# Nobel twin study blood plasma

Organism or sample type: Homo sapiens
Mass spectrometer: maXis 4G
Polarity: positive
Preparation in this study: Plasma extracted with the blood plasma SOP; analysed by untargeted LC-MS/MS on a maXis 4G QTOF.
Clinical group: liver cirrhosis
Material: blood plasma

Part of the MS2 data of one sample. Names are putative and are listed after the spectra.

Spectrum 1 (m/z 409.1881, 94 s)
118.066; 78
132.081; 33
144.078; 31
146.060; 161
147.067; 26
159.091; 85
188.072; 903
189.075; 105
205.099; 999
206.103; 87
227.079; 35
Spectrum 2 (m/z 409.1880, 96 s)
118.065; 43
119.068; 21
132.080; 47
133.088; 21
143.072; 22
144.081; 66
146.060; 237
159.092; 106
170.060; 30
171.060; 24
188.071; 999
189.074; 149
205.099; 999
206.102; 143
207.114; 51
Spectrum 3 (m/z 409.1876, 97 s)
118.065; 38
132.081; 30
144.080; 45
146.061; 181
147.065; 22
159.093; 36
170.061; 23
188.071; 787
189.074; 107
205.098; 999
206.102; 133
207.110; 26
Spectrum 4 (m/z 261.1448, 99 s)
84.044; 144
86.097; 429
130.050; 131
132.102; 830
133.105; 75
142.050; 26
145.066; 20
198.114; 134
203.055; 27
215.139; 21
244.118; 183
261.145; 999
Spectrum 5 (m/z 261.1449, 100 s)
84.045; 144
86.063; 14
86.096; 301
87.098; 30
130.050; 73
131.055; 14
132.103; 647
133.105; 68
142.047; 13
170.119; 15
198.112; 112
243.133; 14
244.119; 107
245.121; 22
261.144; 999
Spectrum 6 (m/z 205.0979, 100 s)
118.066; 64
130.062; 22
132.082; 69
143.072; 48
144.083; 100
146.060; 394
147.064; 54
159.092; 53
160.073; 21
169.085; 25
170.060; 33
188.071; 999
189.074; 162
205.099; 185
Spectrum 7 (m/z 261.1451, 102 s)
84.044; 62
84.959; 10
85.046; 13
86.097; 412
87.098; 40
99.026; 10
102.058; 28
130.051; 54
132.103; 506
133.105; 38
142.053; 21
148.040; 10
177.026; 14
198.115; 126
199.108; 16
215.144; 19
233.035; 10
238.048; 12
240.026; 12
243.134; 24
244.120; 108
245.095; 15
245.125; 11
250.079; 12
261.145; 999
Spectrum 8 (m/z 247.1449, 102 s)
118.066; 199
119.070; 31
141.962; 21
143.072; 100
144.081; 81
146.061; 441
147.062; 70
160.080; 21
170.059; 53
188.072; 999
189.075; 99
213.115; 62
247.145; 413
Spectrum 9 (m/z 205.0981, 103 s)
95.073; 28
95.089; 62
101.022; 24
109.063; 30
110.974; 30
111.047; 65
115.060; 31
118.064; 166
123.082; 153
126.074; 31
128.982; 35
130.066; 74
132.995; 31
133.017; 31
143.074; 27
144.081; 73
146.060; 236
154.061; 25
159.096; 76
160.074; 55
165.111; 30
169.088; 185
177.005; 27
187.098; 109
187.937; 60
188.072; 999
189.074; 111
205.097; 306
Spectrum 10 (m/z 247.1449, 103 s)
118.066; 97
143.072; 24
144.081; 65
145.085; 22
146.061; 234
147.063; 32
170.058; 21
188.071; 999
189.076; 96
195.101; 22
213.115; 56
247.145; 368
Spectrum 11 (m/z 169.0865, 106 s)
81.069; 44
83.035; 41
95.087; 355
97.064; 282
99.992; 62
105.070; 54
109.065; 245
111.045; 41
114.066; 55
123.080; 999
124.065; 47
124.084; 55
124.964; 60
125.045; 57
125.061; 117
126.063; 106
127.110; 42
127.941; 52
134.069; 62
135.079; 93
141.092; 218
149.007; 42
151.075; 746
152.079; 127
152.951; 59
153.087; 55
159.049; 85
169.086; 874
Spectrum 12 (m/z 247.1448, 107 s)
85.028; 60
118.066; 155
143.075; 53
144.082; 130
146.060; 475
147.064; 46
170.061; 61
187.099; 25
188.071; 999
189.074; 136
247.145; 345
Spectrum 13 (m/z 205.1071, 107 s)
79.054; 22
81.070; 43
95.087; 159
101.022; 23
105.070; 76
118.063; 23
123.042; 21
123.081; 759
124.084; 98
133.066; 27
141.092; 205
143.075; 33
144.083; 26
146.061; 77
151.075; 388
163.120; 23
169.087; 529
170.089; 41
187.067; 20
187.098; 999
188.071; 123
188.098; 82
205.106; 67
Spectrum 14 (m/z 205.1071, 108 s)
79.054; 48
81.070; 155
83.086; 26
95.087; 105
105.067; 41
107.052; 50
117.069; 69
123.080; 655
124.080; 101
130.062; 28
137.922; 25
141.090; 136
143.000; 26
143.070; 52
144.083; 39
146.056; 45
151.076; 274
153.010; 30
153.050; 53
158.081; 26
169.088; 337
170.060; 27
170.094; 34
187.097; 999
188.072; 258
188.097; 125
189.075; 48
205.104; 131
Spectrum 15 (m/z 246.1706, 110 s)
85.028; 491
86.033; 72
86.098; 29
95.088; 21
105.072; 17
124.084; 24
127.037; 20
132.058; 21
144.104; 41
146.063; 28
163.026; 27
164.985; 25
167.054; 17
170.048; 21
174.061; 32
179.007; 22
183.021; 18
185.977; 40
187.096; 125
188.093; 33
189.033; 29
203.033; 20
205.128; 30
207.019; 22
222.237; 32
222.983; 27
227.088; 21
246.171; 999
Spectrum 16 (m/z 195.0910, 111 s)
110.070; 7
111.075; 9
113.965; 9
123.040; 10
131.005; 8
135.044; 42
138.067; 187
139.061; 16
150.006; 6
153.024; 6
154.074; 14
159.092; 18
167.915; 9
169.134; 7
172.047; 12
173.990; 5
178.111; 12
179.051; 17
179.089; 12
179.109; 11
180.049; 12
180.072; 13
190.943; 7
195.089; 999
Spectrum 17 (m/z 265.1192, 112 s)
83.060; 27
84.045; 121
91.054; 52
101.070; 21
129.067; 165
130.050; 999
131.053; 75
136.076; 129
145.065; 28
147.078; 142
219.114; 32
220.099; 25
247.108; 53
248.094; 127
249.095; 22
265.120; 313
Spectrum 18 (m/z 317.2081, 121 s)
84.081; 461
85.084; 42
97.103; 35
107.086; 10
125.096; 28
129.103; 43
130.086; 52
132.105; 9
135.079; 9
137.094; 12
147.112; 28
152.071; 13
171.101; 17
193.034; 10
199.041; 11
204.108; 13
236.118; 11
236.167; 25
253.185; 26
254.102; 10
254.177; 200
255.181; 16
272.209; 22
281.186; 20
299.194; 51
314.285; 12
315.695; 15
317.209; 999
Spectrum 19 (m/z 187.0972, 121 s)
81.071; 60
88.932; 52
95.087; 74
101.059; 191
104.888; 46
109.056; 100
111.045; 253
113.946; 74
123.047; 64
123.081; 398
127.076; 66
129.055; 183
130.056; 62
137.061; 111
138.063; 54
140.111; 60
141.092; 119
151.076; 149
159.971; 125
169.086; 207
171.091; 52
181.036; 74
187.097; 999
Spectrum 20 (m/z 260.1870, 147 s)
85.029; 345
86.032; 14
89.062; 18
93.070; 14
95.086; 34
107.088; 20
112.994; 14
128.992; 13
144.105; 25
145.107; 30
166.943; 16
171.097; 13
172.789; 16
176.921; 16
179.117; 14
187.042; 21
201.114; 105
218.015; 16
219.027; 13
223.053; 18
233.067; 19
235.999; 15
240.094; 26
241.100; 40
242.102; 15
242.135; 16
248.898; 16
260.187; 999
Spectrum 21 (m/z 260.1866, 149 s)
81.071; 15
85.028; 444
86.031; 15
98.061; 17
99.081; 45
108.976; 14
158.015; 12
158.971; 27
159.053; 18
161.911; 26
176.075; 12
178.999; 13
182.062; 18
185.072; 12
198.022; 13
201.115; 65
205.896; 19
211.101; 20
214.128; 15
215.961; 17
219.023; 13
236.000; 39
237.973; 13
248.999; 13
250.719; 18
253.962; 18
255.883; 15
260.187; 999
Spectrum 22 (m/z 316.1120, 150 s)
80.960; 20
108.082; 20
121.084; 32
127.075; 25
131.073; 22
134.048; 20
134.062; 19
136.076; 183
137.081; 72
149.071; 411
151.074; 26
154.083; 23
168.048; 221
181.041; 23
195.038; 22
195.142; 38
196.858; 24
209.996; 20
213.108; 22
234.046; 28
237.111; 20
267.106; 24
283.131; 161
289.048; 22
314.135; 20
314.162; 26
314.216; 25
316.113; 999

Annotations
1 (409.1881): The ion is C22H25N4O4+. Class: Indoles and derivatives.
Annotated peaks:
205.099: C11H13N2O2+
188.072: C11H10NO2+
146.060: C9H8NO+
118.066: C8H8N+
2 (409.1880): The ion is C22H25N4O4+. Class: Indoles and derivatives.
Annotated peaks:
207.114: C11H15N2O2+
205.099: C11H13N2O2+
188.071: C11H10NO2+
159.092: C10H11N2+
146.060: C9H8NO+
144.081: C10H10N+
132.080: C9H10N+
118.065: C8H8N+
3 (409.1876): The ion is C22H25N4O4+. Class: Indoles and derivatives.
Annotated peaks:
205.098: C11H13N2O2+
188.071: C11H10NO2+
146.061: C9H8NO+
144.080: C10H10N+
4 (261.1448): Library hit: gamma-Glutamylleucine; C11H20N2O5; [M+H]+; C(=O)(O)C(N)CCC(O)=NC(CC(C)C)C(=O)O. Isomers are not excluded. Compound class: Organic acids and derivatives / Carboxylic acids and derivatives.
Annotated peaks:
261.145: precursor
244.118: C11H18NO5+ loss of NH3
198.114: C10H16NO3+ loss of CH5NO2
142.050: C6H8NO3+
132.102: C6H14NO2+
130.050: C5H8NO3+
86.097: C5H12N+
84.044: C4H6NO+
5 (261.1449): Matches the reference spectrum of gamma-Glutamylleucine. Formula C11H20N2O5, ion [M+H]+, structure CC(C)CC(N=C(O)CCC(N)C(=O)O)C(=O)O. Regioisomers cannot be ruled out by MS2. Class: Carboxylic acids and derivatives.
Annotated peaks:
261.144: precursor
244.119: C11H18NO5+ loss of NH3
198.112: C10H16NO3+ loss of CH5NO2
170.119: C9H16NO2+ loss of C2H5NO3
132.103: C6H14NO2+
130.050: C5H8NO3+
86.096: C5H12N+
84.045: C4H6NO+
6 (205.0979): Putatively Tryptophan (C11H12N2O2, [M+H]+): NC(Cc1c[nH]c2ccccc12)C(=O)O Ambiguous: O=C(O)CNCc1c[nH]c2ccccc12 fits too. (Organoheterocyclic compounds > Indoles and derivatives).
Annotated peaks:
205.099: precursor
188.071: C11H10NO2+ loss of NH3
170.060: C11H8NO+ loss of H2O + NH3
159.092: C10H11N2+ loss of CH2O2
146.060: C9H8NO+ loss of C2H5NO
118.066: C8H8N+ loss of C3H5NO2
7 (261.1451): Tentative: gamma-Glutamylleucine (C11H20N2O5, [M+H]+), CC(C)CC(N=C(O)CCC(N)C(=O)O)C(=O)O, or a close isomer.
Annotated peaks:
261.145: precursor
244.120: C11H18NO5+ loss of NH3
243.134: C11H19N2O4+ loss of H2O
132.103: C6H14NO2+
130.051: C5H8NO3+
86.097: C5H12N+
84.044: C4H6NO+
8 (247.1449): The ion is C14H19N2O2+.
Annotated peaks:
247.145: precursor
188.072: C11H10NO2+ loss of C3H9N
146.061: C9H8NO+
144.081: C10H10N+
118.066: C8H8N+
9 (205.0981): Ion C11H13N2O2+, likely [M+H]+ of C11H12N2O2; structure open.
Possible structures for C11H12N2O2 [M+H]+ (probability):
2-(1H-indol-3-ylmethylamino)acetic acid, O=C(O)CNCc1c[nH]c2ccccc12: 34%
Tryptophan, NC(Cc1c[nH]c2ccccc12)C(=O)O: 13%
none of these: 53%
Annotated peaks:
205.097: precursor
188.072: C11H10NO2+ loss of NH3
146.060: C9H8NO+ loss of C2H5NO
144.081: C10H10N+ loss of CH3NO2
130.066: C9H8N+ loss of C2H5NO2
123.082: C8H11O+ loss of C3H2N2O
10 (247.1449): The ion is C14H19N2O2+. Class: Carboxylic acids and derivatives.
Annotated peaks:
247.145: precursor
188.071: C11H10NO2+ loss of C3H9N
146.061: C9H8NO+
144.081: C10H10N+
118.066: C8H8N+
11 (169.0865): The ion is C9H13O3+.
Annotated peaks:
169.086: precursor
151.075: C9H11O2+ loss of H2O
141.092: C8H13O2+ loss of CO
125.061: C7H9O2+ loss of C2H4O
123.080: C8H11O+ loss of CH2O2
111.045: C6H7O2+ loss of C3H6O
109.065: C7H9O+ loss of C2H4O2
105.070: C8H9+ loss of CH2O2 + H2O
97.064: C6H9O+ loss of C3H4O2
95.087: C7H11+ loss of C2H2O3
81.069: C6H9+ loss of C3H4O3
12 (247.1448): The ion is C14H19N2O2+. Class: Carboxylic acids and derivatives.
Annotated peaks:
247.145: precursor
188.071: C11H10NO2+ loss of C3H9N
170.061: C11H8NO+ loss of C3H11NO
146.060: C9H8NO+
144.082: C10H10N+
118.066: C8H8N+
85.028: C4H5O2+
13 (205.1071): Ion C9H17O5+, likely [M+H]+ of C9H16O5; structure open.
Annotated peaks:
205.106: precursor
187.098: C9H15O4+ loss of H2O
169.087: C9H13O3+ loss of 2 H2O
151.075: C9H11O2+ loss of 3 H2O
141.092: C8H13O2+ loss of CH2O2 + H2O
123.081: C8H11O+ loss of CH6O4
105.070: C8H9+
81.070: C6H9+
14 (205.1071): Ion C9H17O5+, likely [M+H]+ of C9H16O5; structure open.
Annotated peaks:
187.097: C9H15O4+ loss of H2O
151.076: C9H11O2+ loss of 3 H2O
143.070: C7H11O3+ loss of C2H6O2
123.080: C8H11O+ loss of CH6O4
95.087: C7H11+
81.070: C6H9+
79.054: C6H7+
15 (246.1706): The ion is C12H24NO4+.
Annotated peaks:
246.171: precursor
188.093: C8H14NO4+ loss of C4H10
187.096: C9H15O4+ loss of C3H9N
85.028: C4H5O2+
16 (195.0910): No confident match or formula.
17 (265.1192): Neutral formula C13H16N2O4 ([M+H]+); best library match Phenylacetylglutamine, SMILES NC(=O)CCC(NC(=O)Cc1ccccc1)C(=O)O. (Organic acids and derivatives / Carboxylic acids and derivatives).
Annotated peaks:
265.120: precursor
248.094: C13H14NO4+ loss of NH3
247.108: C13H15N2O3+ loss of H2O
220.099: C12H14NO3+ loss of CH3NO
219.114: C12H15N2O2+ loss of CH2O2
147.078: C5H11N2O3+ from *NC(CCC(N)=O)C(=O)O
136.076: C8H10NO+ from *NC(=O)Cc1ccccc1
130.050: C5H8NO3+ from *C(CCC(N)=O)C(=O)O
129.067: C5H9N2O2+
91.054: C7H7+ benzyl/tropylium
84.045: C4H6NO+
83.060: C4H7N2+
18 (317.2081): Ion C15H29N2O5+, likely [M+H]+ of C15H28N2O5; structure open. Class: Carboxylic acids and derivatives.
Possible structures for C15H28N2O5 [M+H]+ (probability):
9-[[(5S)-5-amino-5-carboxypentyl]amino]-9-oxononanoic acid, NC(CCCCNC(=O)CCCCCCCC(=O)O)C(=O)O: 30%
9-[[(1S)-5-amino-1-carboxypentyl]amino]-9-oxononanoic acid, NCCCCC(NC(=O)CCCCCCCC(=O)O)C(=O)O (in silico): 13%
none of these: 57%
Annotated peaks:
317.209: precursor
281.186: C15H25N2O3+ loss of 2 H2O
254.177: C14H24NO3+ loss of CH5NO2
147.112: C6H15N2O2+
129.103: C6H13N2O+
125.096: C8H13O+
84.081: C5H10N+
19 (187.0972): The ion is C9H15O4+.
Annotated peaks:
187.097: precursor
169.086: C9H13O3+ loss of H2O
151.076: C9H11O2+ loss of 2 H2O
141.092: C8H13O2+ loss of CH2O2
129.055: C6H9O3+ loss of C3H6O
127.076: C7H11O2+ loss of C2H4O2
123.081: C8H11O+ loss of CH2O2 + H2O
111.045: C6H7O2+ loss of C3H8O2
81.071: C6H9+
20 (260.1870): The ion is C13H26NO4+.
Annotated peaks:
260.187: precursor
201.114: C10H17O4+ loss of C3H9N
95.086: C7H11+
93.070: C7H9+
85.029: C4H5O2+
21 (260.1866): The ion is C13H26NO4+.
Annotated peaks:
260.187: precursor
99.081: C6H11O+
85.028: C4H5O2+
22 (316.1120): Ion C16H18N3O2S+, likely [M+H]+ of C16H17N3O2S; structure open. Class: Benzimidazoles.
Possible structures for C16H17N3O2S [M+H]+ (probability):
Omeprazole 4-desmethylthioether, COc1ccc2nc(SCc3[nH]cc(C)c(=O)c3C)[nH]c2c1: 30%
COc1ccc2nc(SCc3ncc(CO)cc3C)[nH]c2c1 (in silico): 9%
none of these: 61%
Annotated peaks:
316.113: precursor
283.131: C16H17N3O2+•
168.048: C8H10NOS+
149.071: C8H9N2O+
136.076: C8H10NO+
127.075: C7H11O2+
